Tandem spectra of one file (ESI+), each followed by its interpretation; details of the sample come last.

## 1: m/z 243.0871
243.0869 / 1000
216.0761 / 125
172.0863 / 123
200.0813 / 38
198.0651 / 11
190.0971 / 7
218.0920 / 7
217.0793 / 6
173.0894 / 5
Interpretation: Neutral formula C12H10N4O2 ([M+H]+); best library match lumichrome, SMILES Cc1cc2nc3nc(O)nc(O)c3nc2cc1C. (Organoheterocyclic compounds > Pteridines and derivatives). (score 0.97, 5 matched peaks). Retention time: 3.5 min.
Assigned peaks: 243.0869 = precursor; 216.0761 = C11H10N3O2+ (HCN lost); 200.0813 = C11H10N3O+ (HNCO lost); 198.0651 = C11H8N3O+ (CH3NO lost); 172.0863 = C10H10N3+ (C2HNO2 lost)

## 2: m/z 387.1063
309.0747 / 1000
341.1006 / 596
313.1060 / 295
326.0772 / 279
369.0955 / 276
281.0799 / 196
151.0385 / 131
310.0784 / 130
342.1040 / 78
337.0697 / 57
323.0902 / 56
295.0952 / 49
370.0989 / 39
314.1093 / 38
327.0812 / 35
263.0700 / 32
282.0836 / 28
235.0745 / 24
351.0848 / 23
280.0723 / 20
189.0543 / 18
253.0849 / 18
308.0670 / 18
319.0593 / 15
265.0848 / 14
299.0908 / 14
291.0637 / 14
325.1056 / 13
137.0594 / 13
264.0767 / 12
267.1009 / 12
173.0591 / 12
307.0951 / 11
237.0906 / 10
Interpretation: Likely formula C20H18O8 ([M+H]+, ion C20H19O8+). Confidence 0.98. Retention time: 3.5 min.
Assigned peaks: 369.0955 = C20H17O7+ (H2O lost); 341.1006 = C19H17O6+ (CH2O2 lost); 337.0697 = C19H13O6+ (CH6O2 lost); 326.0772 = C18H14O6+•; 323.0902 = C19H15O5+ (CH2O2 + H2O lost); 313.1060 = C18H17O5+ (C2H2O3 lost); 309.0747 = C18H13O5+ (C2H6O3 lost); 295.0952 = C18H15O4+ (C2H4O4 lost); 281.0799 = C17H13O4+; 151.0385 = C8H7O3+

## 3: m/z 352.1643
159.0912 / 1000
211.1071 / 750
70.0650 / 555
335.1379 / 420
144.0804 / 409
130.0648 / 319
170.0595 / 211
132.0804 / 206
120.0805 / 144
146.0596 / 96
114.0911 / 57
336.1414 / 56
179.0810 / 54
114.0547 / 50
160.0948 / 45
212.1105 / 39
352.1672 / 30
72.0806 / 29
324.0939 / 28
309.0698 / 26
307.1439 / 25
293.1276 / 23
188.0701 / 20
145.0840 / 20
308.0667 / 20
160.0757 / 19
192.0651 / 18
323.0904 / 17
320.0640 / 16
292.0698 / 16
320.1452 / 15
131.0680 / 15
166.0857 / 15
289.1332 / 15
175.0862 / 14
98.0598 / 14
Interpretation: Tentative: Trp-Phe (C20H21N3O3, [M+H]+), c12ccccc1[nH]cc2CC(N)C(=O)NC(Cc1ccccc1)C(=O)O, or a close isomer. (Organic acids and derivatives > Carboxylic acids and derivatives). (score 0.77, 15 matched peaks). Retention time: 3.5 min.
Assigned peaks: 352.1672 = precursor; 335.1379 = C20H19N2O3+ (NH3 lost); 307.1439 = C19H19N2O2+ (CH3NO lost); 293.1276 = C18H17N2O2+ (C2H5NO lost); 289.1332 = C19H17N2O+ (CH5NO2 lost); 192.0651 = C10H10NO3+; 188.0701 = C11H10NO2+; 175.0862 = C10H11N2O+; 170.0595 = C11H8NO+; 166.0857 = C9H12NO2+; 160.0757 = C10H10NO+; 159.0912 = C10H11N2+; 146.0596 = C9H8NO+; 144.0804 = C10H10N+; 132.0804 = C9H10N+; 130.0648 = C9H8N+; 120.0805 = C8H10N+

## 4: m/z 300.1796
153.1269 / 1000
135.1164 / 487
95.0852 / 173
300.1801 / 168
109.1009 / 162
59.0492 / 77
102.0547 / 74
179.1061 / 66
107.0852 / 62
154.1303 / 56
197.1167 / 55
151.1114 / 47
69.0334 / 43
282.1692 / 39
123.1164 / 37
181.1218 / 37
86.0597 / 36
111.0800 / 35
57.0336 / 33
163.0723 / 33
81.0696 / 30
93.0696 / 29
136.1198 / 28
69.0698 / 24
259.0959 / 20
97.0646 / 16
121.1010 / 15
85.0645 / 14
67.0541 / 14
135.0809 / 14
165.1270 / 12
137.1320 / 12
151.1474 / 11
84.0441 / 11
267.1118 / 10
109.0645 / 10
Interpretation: Ion formula C15H26NO5+; adduct and structure open. Confidence 1.00. Retention time: 3.5 min.
Assigned peaks: 300.1801 = precursor; 197.1167 = C11H17O3+; 179.1061 = C11H15O2+; 153.1269 = C10H17O+; 151.1114 = C10H15O+; 135.1164 = C10H15+; 109.1009 = C8H13+; 107.0852 = C8H11+; 102.0547 = C4H8NO2+; 95.0852 = C7H11+; 69.0334 = C4H5O+; 59.0492 = C3H7O+

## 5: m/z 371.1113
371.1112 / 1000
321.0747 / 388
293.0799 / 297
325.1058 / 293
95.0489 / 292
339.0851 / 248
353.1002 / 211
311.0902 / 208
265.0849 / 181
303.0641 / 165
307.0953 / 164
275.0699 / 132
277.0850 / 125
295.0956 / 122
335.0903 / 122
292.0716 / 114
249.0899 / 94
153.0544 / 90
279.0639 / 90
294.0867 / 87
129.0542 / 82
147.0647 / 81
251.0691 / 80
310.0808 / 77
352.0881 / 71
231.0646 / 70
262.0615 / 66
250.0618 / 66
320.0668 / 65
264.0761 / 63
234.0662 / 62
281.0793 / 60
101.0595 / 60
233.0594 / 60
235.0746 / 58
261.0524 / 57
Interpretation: Ion formula C20H19O7+; adduct and structure open. Confidence 1.00. Retention time: 3.5 min.
Assigned peaks: 371.1112 = precursor; 353.1002 = C20H17O6+ (H2O lost); 339.0851 = C19H15O6+ (CH4O lost); 335.0903 = C20H15O5+ (2 H2O lost); 325.1058 = C19H17O5+ (CH2O2 lost); 321.0747 = C19H13O5+ (CH6O2 lost); 320.0668 = C19H12O5+•; 311.0902 = C18H15O5+ (C2H4O2 lost); 307.0953 = C19H15O4+ (CH2O2 + H2O lost); 303.0641 = C19H11O4+ (CH8O3 lost); 295.0956 = C18H15O4+ (C2H4O3 lost); 293.0799 = C18H13O4+ (C2H6O3 lost); 292.0716 = C18H12O4+•; 281.0793 = C17H13O4+ (C3H6O3 lost); 279.0639 = C17H11O4+ (C3H8O3 lost); 277.0850 = C18H13O3+ (C2H6O4 lost); 275.0699 = C18H11O3+ (C2H8O4 lost); 265.0849 = C17H13O3+; 262.0615 = C17H10O3+•; 251.0691 = C16H11O3+; 250.0618 = C16H10O3+•; 249.0899 = C17H13O2+; 235.0746 = C16H11O2+; 234.0662 = C16H10O2+•; 233.0594 = C16H9O2+; 231.0646 = C13H11O4+; 153.0544 = C8H9O3+; 147.0647 = C6H11O4+; 129.0542 = C6H9O3+; 101.0595 = C5H9O2+; 95.0489 = C6H7O+

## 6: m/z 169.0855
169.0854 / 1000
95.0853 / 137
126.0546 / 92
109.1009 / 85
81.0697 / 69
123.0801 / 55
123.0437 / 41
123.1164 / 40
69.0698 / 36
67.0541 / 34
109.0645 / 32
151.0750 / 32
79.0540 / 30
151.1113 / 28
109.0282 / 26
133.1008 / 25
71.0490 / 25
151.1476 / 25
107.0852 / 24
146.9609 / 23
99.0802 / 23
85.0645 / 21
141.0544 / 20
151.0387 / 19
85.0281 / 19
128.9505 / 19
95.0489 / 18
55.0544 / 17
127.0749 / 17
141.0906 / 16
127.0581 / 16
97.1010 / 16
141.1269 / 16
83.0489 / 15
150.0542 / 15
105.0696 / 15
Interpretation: Ion formula C9H13O3+; adduct and structure open. Confidence 1.00. Retention time: 3.5 min.
Assigned peaks: 169.0854 = precursor; 151.0750 = C9H11O2+ (H2O lost); 141.0906 = C8H13O2+ (CO lost); 141.0544 = C7H9O3+ (C2H4 lost); 127.0749 = C7H11O2+ (C2H2O lost); 123.0801 = C8H11O+ (CH2O2 lost); 123.0437 = C7H7O2+ (C2H6O lost); 109.0645 = C7H9O+ (C2H4O2 lost); 109.0282 = C6H5O2+ (C3H8O lost); 107.0852 = C8H11+ (CH2O3 lost); 105.0696 = C8H9+ (CH2O2 + H2O lost); 99.0802 = C6H11O+ (C3H2O2 lost); 97.1010 = C7H13+ (C2O3 lost); 95.0853 = C7H11+ (C2H2O3 lost); 95.0489 = C6H7O+ (C3H6O2 lost); 85.0645 = C5H9O+ (C4H4O2 lost); 85.0281 = C4H5O2+ (C5H8O lost); 83.0489 = C5H7O+ (C4H6O2 lost); 81.0697 = C6H9+ (C3H4O3 lost); 79.0540 = C6H7+ (C3H6O3 lost); 71.0490 = C4H7O+ (C5H6O2 lost); 69.0698 = C5H9+; 67.0541 = C5H7+; 55.0544 = C4H7+

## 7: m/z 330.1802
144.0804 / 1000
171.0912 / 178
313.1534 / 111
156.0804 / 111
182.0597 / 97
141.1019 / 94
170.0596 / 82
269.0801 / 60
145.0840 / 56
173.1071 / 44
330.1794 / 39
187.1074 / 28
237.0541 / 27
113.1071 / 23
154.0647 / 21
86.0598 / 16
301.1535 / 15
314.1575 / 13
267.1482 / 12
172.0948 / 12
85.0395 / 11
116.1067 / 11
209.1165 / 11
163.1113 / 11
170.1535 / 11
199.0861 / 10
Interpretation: Likely formula C18H23N3O3 ([M+H]+, ion C18H24N3O3+). Class: Carboxylic acids and derivatives. Confidence 1.00. Retention time: 3.5 min.
Structure candidates for C18H23N3O3 [M+H]+, most likely first: CC(C)CC(NC(=O)C1Cc2c([nH]c3ccccc23)CN1)C(=O)O (in silico): 0.10; CCC(C)C(NC(=O)C1Cc2c([nH]c3ccccc23)CN1)C(=O)O (in silico): 0.03; something else: 0.87
Assigned peaks: 330.1794 = precursor; 313.1534 = C18H21N2O3+ (NH3 lost); 182.0597 = C12H8NO+; 173.1071 = C11H13N2+; 171.0912 = C11H11N2+; 170.0596 = C11H8NO+; 156.0804 = C11H10N+; 144.0804 = C10H10N+; 141.1019 = C7H13N2O+

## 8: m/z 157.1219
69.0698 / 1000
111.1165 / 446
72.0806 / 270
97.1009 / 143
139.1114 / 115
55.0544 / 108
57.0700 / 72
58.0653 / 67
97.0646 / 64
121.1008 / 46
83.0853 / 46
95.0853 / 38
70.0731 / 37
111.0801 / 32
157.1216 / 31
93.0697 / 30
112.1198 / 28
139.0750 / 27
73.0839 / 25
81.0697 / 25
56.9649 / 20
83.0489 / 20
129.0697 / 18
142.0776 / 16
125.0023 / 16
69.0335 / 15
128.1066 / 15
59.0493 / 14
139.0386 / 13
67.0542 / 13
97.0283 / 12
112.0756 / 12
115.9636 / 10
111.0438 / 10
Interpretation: Likely formula C9H16O2 ([M+H]+, ion C9H17O2+). Class: Lactones. Confidence 0.97. Retention time: 3.5 min.
Structure candidates for C9H16O2 [M+H]+, most likely first: Delta-nonalactone, CCCCC1CCCC(=O)O1: 0.05; 5-butan-2-yl-3-methyloxolan-2-one, CCC(C)C1CC(C)C(=O)O1: 0.04; 3-methyl-6-propyloxan-2-one, CCCC1CCC(C)C(=O)O1: 0.04; 7-ethyl-3-methyloxepan-2-one, CCC1CCCC(C)C(=O)O1: 0.04; something else: 0.83
Assigned peaks: 157.1216 = precursor; 139.1114 = C9H15O+ (H2O lost); 111.1165 = C8H15+ (CH2O2 lost); 97.1009 = C7H13+ (C2H4O2 lost); 97.0646 = C6H9O+ (C3H8O lost); 83.0853 = C6H11+ (C3H6O2 lost); 69.0698 = C5H9+ (C4H8O2 lost); 57.0700 = C4H9+; 55.0544 = C4H7+

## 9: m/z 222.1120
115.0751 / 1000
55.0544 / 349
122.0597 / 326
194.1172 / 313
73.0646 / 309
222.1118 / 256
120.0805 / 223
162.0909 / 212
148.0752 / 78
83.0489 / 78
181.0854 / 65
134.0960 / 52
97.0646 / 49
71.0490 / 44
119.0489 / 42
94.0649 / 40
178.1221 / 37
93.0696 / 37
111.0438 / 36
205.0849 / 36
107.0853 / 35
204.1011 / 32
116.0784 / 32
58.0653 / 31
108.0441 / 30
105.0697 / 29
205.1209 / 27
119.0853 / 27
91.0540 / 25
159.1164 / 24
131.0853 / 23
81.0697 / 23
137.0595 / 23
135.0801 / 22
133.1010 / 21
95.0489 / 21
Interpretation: Ion formula C12H16NO3+; adduct and structure open. Confidence 0.99. Retention time: 3.5 min.
Assigned peaks: 222.1118 = precursor; 194.1172 = C11H16NO2+ (CO lost); 181.0854 = C10H13O3+ (C2H3N lost); 162.0909 = C10H12NO+ (C2H4O2 lost); 148.0752 = C9H10NO+ (C3H6O2 lost); 134.0960 = C9H12N+ (C3H4O3 lost); 122.0597 = C7H8NO+; 120.0805 = C8H10N+; 119.0489 = C8H7O+; 115.0751 = C6H11O2+; 97.0646 = C6H9O+; 94.0649 = C6H8N+; 83.0489 = C5H7O+; 73.0646 = C4H9O+; 71.0490 = C4H7O+; 55.0544 = C4H7+

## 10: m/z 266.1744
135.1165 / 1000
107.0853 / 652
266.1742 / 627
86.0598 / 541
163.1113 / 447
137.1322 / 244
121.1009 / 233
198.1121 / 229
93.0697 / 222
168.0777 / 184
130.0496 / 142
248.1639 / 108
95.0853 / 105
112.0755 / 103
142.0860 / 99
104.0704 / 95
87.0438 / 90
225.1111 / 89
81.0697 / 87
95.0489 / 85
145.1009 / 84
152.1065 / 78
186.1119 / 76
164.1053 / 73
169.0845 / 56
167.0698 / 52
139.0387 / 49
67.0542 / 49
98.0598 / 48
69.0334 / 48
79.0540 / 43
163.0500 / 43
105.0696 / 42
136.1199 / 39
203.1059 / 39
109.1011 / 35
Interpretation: Ion formula C15H24NO3+; adduct and structure open. Confidence 1.00. Retention time: 3.6 min.
Assigned peaks: 266.1742 = precursor; 248.1639 = C15H22NO2+ (H2O lost); 198.1121 = C10H16NO3+ (C5H8 lost); 186.1119 = C9H16NO3+ (C6H8 lost); 169.0845 = C9H13O3+ (C6H11N lost); 168.0777 = C9H12O3+•; 167.0698 = C9H11O3+ (C6H13N lost); 163.1113 = C11H15O+; 152.1065 = C9H14NO+; 145.1009 = C11H13+; 142.0860 = C7H12NO2+; 139.0387 = C7H7O3+; 137.1322 = C10H17+; 135.1165 = C10H15+; 130.0496 = C5H8NO3+; 112.0755 = C6H10NO+; 107.0853 = C8H11+; 105.0696 = C8H9+; 104.0704 = C4H10NO2+; 98.0598 = C5H8NO+; 95.0853 = C7H11+; 95.0489 = C6H7O+; 93.0697 = C7H9+; 87.0438 = C4H7O2+; 86.0598 = C4H8NO+; 81.0697 = C6H9+; 79.0540 = C6H7+; 69.0334 = C4H5O+; 67.0542 = C5H7+

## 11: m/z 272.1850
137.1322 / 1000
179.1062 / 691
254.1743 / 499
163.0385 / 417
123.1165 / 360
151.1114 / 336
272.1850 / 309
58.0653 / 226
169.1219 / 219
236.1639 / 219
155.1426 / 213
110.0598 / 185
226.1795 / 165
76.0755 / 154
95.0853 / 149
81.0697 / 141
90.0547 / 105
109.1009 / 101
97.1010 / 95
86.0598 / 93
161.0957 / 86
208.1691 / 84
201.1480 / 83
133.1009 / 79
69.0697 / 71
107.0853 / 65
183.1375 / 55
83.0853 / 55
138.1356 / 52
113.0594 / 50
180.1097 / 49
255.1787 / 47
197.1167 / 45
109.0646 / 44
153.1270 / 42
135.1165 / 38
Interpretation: Ion formula C14H26NO4+; adduct and structure open. Confidence 0.98. Retention time: 3.6 min.
Assigned peaks: 272.1850 = precursor; 254.1743 = C14H24NO3+ (H2O lost); 236.1639 = C14H22NO2+ (2 H2O lost); 226.1795 = C13H24NO2+ (CH2O2 lost); 208.1691 = C13H22NO+ (CH2O2 + H2O lost); 201.1480 = C11H21O3+ (C3H5NO lost); 197.1167 = C11H17O3+ (C3H9NO lost); 183.1375 = C11H19O2+ (C3H7NO2 lost); 179.1062 = C11H15O2+ (C3H11NO2 lost); 169.1219 = C10H17O2+; 161.0957 = C11H13O+; 155.1426 = C10H19O+; 153.1270 = C10H17O+; 151.1114 = C10H15O+; 137.1322 = C10H17+; 133.1009 = C10H13+; 113.0594 = C6H9O2+; 110.0598 = C6H8NO+; 109.1009 = C8H13+; 109.0646 = C7H9O+; 107.0853 = C8H11+; 97.1010 = C7H13+; 95.0853 = C7H11+; 90.0547 = C3H8NO2+; 86.0598 = C4H8NO+; 83.0853 = C6H11+; 81.0697 = C6H9+; 76.0755 = C3H10NO+; 69.0697 = C5H9+; 58.0653 = C3H8N+

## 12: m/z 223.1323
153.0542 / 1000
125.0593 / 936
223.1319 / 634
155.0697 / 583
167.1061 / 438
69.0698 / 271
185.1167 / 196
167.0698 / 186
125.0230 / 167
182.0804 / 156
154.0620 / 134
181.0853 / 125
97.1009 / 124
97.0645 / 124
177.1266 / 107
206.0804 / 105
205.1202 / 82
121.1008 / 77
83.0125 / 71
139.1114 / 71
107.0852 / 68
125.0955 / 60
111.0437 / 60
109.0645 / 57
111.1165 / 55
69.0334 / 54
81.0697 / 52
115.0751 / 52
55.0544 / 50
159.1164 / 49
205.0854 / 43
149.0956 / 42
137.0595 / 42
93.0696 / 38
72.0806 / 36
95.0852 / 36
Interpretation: Ion formula C13H19O3+; adduct and structure open. Class: Pyrans. Confidence 1.00. Retention time: 3.6 min.
Assigned peaks: 223.1319 = precursor; 185.1167 = C10H17O3+ (C3H2 lost); 181.0853 = C10H13O3+ (C3H6 lost); 177.1266 = C12H17O+ (CH2O2 lost); 167.1061 = C10H15O2+ (C3H4O lost); 167.0698 = C9H11O3+ (C4H8 lost); 159.1164 = C12H15+ (CH2O2 + H2O lost); 155.0697 = C8H11O3+ (C5H8 lost); 154.0620 = C8H10O3+•; 153.0542 = C8H9O3+ (C5H10 lost); 149.0956 = C10H13O+ (C3H6O2 lost); 139.1114 = C9H15O+ (C4H4O2 lost); 137.0595 = C8H9O2+ (C5H10O lost); 125.0955 = C8H13O+ (C5H6O2 lost); 125.0593 = C7H9O2+ (C6H10O lost); 125.0230 = C6H5O3+ (C7H14 lost); 115.0751 = C6H11O2+; 111.1165 = C8H15+; 111.0437 = C6H7O2+; 109.0645 = C7H9O+; 107.0852 = C8H11+; 97.1009 = C7H13+; 97.0645 = C6H9O+; 83.0125 = C4H3O2+; 81.0697 = C6H9+; 69.0698 = C5H9+; 69.0334 = C4H5O+; 55.0544 = C4H7+

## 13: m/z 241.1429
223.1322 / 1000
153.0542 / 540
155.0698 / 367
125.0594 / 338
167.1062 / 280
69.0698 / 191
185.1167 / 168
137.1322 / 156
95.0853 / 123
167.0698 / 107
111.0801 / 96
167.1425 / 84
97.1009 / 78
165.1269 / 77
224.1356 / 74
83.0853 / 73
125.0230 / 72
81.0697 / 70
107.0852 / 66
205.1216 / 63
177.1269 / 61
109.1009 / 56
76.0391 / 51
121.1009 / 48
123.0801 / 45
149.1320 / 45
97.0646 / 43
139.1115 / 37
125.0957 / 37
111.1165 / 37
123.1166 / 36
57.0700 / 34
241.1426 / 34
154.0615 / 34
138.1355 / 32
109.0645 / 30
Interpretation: Likely formula C13H20O4 ([M+H]+, ion C13H21O4+). Confidence 1.00. Retention time: 3.6 min.
Assigned peaks: 241.1426 = precursor; 223.1322 = C13H19O3+ (H2O lost); 205.1216 = C13H17O2+ (2 H2O lost); 185.1167 = C10H17O3+ (C3H4O lost); 177.1269 = C12H17O+ (CH2O2 + H2O lost); 167.1425 = C11H19O+ (C2H2O3 lost); 167.1062 = C10H15O2+ (C3H6O2 lost); 167.0698 = C9H11O3+ (C4H10O lost); 165.1269 = C11H17O+ (C2H4O3 lost); 155.0698 = C8H11O3+ (C5H10O lost); 153.0542 = C8H9O3+ (C5H12O lost); 149.1320 = C11H17+ (C2H4O4 lost); 137.1322 = C10H17+; 125.0594 = C7H9O2+; 125.0230 = C6H5O3+; 123.0801 = C8H11O+; 111.0801 = C7H11O+; 109.1009 = C8H13+; 107.0852 = C8H11+; 97.1009 = C7H13+; 97.0646 = C6H9O+; 95.0853 = C7H11+; 83.0853 = C6H11+; 81.0697 = C6H9+; 69.0698 = C5H9+

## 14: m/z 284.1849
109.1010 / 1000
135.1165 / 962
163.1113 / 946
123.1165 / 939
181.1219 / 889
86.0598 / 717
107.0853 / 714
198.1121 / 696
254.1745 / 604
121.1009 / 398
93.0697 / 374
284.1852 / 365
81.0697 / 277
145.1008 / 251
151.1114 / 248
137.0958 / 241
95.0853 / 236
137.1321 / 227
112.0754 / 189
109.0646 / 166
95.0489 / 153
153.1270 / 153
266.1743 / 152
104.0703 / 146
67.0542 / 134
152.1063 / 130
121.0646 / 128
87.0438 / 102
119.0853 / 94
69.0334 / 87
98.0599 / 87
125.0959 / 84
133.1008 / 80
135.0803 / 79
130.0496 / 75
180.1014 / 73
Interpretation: Ion formula C15H26NO4+; adduct and structure open. Confidence 1.00. Retention time: 3.6 min.
Assigned peaks: 284.1852 = precursor; 266.1743 = C15H24NO3+ (H2O lost); 254.1745 = C14H24NO3+ (CH2O lost); 198.1121 = C10H16NO3+ (C5H10O lost); 181.1219 = C11H17O2+; 180.1014 = C10H14NO2+; 163.1113 = C11H15O+; 153.1270 = C10H17O+; 152.1063 = C9H14NO+; 151.1114 = C10H15O+; 145.1008 = C11H13+; 137.1321 = C10H17+; 137.0958 = C9H13O+; 135.1165 = C10H15+; 135.0803 = C9H11O+; 133.1008 = C10H13+; 130.0496 = C5H8NO3+; 125.0959 = C8H13O+; 121.0646 = C8H9O+; 119.0853 = C9H11+; 112.0754 = C6H10NO+; 109.1010 = C8H13+; 109.0646 = C7H9O+; 107.0853 = C8H11+; 104.0703 = C4H10NO2+; 98.0599 = C5H8NO+; 95.0853 = C7H11+; 95.0489 = C6H7O+; 93.0697 = C7H9+; 87.0438 = C4H7O2+; 86.0598 = C4H8NO+; 81.0697 = C6H9+; 69.0334 = C4H5O+; 67.0542 = C5H7+

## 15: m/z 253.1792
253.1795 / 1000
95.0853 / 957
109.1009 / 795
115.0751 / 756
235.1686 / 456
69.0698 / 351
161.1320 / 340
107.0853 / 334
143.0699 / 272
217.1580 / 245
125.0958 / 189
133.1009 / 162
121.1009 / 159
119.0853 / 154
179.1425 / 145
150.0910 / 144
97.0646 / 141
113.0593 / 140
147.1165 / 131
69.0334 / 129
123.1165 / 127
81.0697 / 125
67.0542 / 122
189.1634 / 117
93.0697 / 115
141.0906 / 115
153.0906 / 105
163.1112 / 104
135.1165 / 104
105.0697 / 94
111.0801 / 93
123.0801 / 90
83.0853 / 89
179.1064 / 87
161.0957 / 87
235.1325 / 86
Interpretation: Ion formula C15H25O3+; adduct and structure open. Confidence 1.00. Retention time: 3.6 min.
Assigned peaks: 253.1795 = precursor; 235.1686 = C15H23O2+ (H2O lost); 217.1580 = C15H21O+ (2 H2O lost); 189.1634 = C14H21+ (CH2O2 + H2O lost); 179.1425 = C12H19O+ (C3H6O2 lost); 179.1064 = C11H15O2+ (C4H10O lost); 163.1112 = C11H15O+ (C4H10O2 lost); 161.1320 = C12H17+ (C3H8O3 lost); 153.0906 = C9H13O2+; 147.1165 = C11H15+; 143.0699 = C7H11O3+; 141.0906 = C8H13O2+; 135.1165 = C10H15+; 133.1009 = C10H13+; 125.0958 = C8H13O+; 123.0801 = C8H11O+; 119.0853 = C9H11+; 115.0751 = C6H11O2+; 113.0593 = C6H9O2+; 111.0801 = C7H11O+; 109.1009 = C8H13+; 107.0853 = C8H11+; 105.0697 = C8H9+; 97.0646 = C6H9O+; 95.0853 = C7H11+; 93.0697 = C7H9+; 83.0853 = C6H11+; 81.0697 = C6H9+; 69.0698 = C5H9+; 69.0334 = C4H5O+; 67.0542 = C5H7+

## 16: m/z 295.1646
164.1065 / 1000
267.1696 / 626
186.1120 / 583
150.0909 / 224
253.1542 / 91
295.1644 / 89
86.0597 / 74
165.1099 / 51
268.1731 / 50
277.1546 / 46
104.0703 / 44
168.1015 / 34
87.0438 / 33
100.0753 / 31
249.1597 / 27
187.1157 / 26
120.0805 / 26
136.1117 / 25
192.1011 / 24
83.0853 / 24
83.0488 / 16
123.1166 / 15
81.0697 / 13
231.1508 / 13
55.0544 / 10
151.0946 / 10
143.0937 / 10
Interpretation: Likely formula C15H22N2O4 ([M+H]+, ion C15H23N2O4+). Confidence 0.78. Retention time: 3.6 min.
Assigned peaks: 295.1644 = precursor; 277.1546 = C15H21N2O3+ (H2O lost); 267.1696 = C14H23N2O3+ (CO lost); 253.1542 = C13H21N2O3+ (C2H2O lost); 186.1120 = C9H16NO3+; 164.1065 = C10H14NO+; 150.0909 = C9H12NO+; 104.0703 = C4H10NO2+; 86.0597 = C4H8NO+

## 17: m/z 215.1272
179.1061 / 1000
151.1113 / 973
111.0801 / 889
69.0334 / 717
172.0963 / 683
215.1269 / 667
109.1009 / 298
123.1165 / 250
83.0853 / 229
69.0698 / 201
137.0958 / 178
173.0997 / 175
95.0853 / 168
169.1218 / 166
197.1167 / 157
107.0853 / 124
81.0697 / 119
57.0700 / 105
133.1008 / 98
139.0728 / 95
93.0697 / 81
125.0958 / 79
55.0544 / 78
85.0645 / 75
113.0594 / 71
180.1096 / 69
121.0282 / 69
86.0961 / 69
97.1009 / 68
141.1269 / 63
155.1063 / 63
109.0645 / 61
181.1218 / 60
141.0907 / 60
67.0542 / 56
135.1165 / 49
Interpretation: Ion formula C11H19O4+; adduct and structure open. Confidence 1.00. Retention time: 3.6 min.
Assigned peaks: 215.1269 = precursor; 197.1167 = C11H17O3+ (H2O lost); 179.1061 = C11H15O2+ (2 H2O lost); 169.1218 = C10H17O2+ (CH2O2 lost); 155.1063 = C9H15O2+ (C2H4O2 lost); 151.1113 = C10H15O+ (CH2O2 + H2O lost); 141.1269 = C9H17O+ (C2H2O3 lost); 141.0907 = C8H13O2+ (C3H6O2 lost); 137.0958 = C9H13O+ (C2H6O3 lost); 135.1165 = C10H15+ (CH4O4 lost); 133.1008 = C10H13+ (CH6O4 lost); 125.0958 = C8H13O+ (C3H6O3 lost); 113.0594 = C6H9O2+; 111.0801 = C7H11O+; 109.1009 = C8H13+; 109.0645 = C7H9O+; 107.0853 = C8H11+; 97.1009 = C7H13+; 95.0853 = C7H11+; 93.0697 = C7H9+; 85.0645 = C5H9O+; 83.0853 = C6H11+; 81.0697 = C6H9+; 69.0698 = C5H9+; 69.0334 = C4H5O+; 67.0542 = C5H7+; 57.0700 = C4H9+; 55.0544 = C4H7+

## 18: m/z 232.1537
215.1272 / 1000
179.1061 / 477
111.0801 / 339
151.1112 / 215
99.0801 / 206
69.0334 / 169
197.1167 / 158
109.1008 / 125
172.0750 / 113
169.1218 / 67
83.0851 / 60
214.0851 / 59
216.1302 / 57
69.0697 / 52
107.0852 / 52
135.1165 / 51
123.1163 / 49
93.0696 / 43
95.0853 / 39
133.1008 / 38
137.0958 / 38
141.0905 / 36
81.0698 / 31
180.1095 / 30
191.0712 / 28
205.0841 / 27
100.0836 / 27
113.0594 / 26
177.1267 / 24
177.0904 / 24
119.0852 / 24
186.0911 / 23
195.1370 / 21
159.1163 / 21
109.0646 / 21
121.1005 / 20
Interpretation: Ion formula C11H22NO4+; adduct and structure open. Confidence 1.00. Retention time: 3.6 min.
Assigned peaks: 215.1272 = C11H19O4+ (NH3 lost); 197.1167 = C11H17O3+ (H2O + NH3 lost); 179.1061 = C11H15O2+ (2 H2O + NH3 lost); 169.1218 = C10H17O2+ (CH5NO2 lost); 151.1112 = C10H15O+ (CH7NO3 lost); 135.1165 = C10H15+ (CH7NO4 lost); 111.0801 = C7H11O+; 109.1008 = C8H13+; 107.0852 = C8H11+; 99.0801 = C6H11O+; 93.0696 = C7H9+; 83.0851 = C6H11+; 69.0697 = C5H9+; 69.0334 = C4H5O+

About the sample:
Organism or sample type: Alternaria
Acquired on: Q Exactive
Sample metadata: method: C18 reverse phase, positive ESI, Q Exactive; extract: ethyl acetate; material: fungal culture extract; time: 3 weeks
Dataset: Chemical and Genetic Fungal Diversity
